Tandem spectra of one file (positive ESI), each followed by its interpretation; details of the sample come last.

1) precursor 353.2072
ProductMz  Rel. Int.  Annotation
353.2068  11  C18H29N2O5+ (precursor)
283.1643  8  C14H23N2O4+
264.1592  5  C15H22NO3+
229.1185  5  C10H17N2O4+
226.1074  5  C11H16NO4+
216.1222  9  C10H18NO4+
202.1065  5  C9H16NO4+
194.1212  6
193.1215  9  C12H17O2+
187.0699  9  C7H11N2O4+
186.0750  9  C8H12NO4+
166.1298  12
165.1272  77  C11H17O+
161.0903  9
142.0853  8  C7H12NO2+
142.0700  7
141.0911  7  C8H13O2+
141.0654  100  C6H9N2O2+
140.0704  51  C7H10NO2+
123.1172  6  C9H15+
123.0800  45
115.0851  16
115.0386  4  C5H7O3+
114.0900  4  C6H12NO+
113.0707  29  C5H9N2O+
112.0758  23  C6H10NO+
97.1004  9  C7H13+
95.0860  49  C7H11+
Interpretation: The ion is C18H29N2O5+. RT 176 s.

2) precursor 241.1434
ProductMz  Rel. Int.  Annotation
223.1335  20
167.1070  15  C10H15O2+
167.0702  16  C9H11O3+
155.0696  20  C8H11O3+
154.0630  40
153.0540  47  C8H9O3+
139.0755  8  C8H11O2+
137.0953  10  C9H13O+
137.0625  6
135.0424  7
130.0642  6
125.0594  100  C7H9O2+
125.0162  13
123.0797  29
121.1017  8  C9H13+
119.0856  5  C9H11+
111.0792  6  C7H11O+
111.0412  6
109.0636  14  C7H9O+
106.0753  7
97.0995  7
97.0651  54  C6H9O+
95.0867  9
93.0706  9
91.0525  8
83.0127  11  C4H3O2+
81.0685  5
69.0332  8  C4H5O+
Interpretation: The ion is C13H21O4+. RT 191 s.

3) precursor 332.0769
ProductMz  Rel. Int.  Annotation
332.0786  4  C16H14NO7+ (precursor)
315.0680  16
314.0659  100  C16H12NO6+
299.0414  5
270.0756  9  C15H12NO4+
257.0433  7  C14H9O5+
256.0596  13  C14H10NO4+
255.0529  12  C14H9NO4+•
240.0672  3
227.0558  4
226.0488  4
149.0594  2
Interpretation: Best ion formula, uncertain: C16H14NO7+. RT 182 s.

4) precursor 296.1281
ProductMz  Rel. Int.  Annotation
296.1283  62  C18H18NO3+ (precursor)
294.1291  2
282.1063  6
281.1030  41
280.0969  100  C17H14NO3+
278.0834  2
266.0799  7  C16H12NO3+
264.1035  2
263.0950  2
253.1042  2
252.1015  16  C16H14NO2+
251.0935  12  C16H13NO2+•
250.0850  2  C16H12NO2+
238.0856  8  C15H12NO2+
235.0992  6
222.0929  3
207.1040  9
206.0956  7  C15H12N+
180.0796  2
167.0733  4
Interpretation: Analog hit: 6,7-Dimethoxy-1-phenyl-3,4-dihydro-isoquinoline | COc1cc2c(cc1OC)C(c1ccccc1)=NCC2 | [M+H]+ | delta +27.9949 | +CO. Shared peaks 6, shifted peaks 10. Likely C18H17NO3, observed as [M+H]+. The scaffold is a hypothesis. RT 186 s.

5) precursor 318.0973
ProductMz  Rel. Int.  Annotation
318.0970  3  C16H16NO6+ (precursor)
302.0923  3
301.0902  17
300.0869  100  C16H14NO5+
282.0745  3
258.0641  2
257.0638  13
256.0601  92  C14H10NO4+
255.0504  2
242.0398  3
241.0370  15  C13H7NO4+•
213.0416  3
Interpretation: Best ion formula, uncertain: C16H16NO6+. RT 185 s.

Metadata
Source: Acrophialophora levis
Acquired on: impact HD
Preparation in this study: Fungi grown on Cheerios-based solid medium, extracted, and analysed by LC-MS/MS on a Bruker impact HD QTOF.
Sample: medium: Cheerios-based medium; material: fungal culture extract
Data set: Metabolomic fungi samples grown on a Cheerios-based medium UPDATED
Tags: Metabolomic, fungi, Microbes, Cheerios
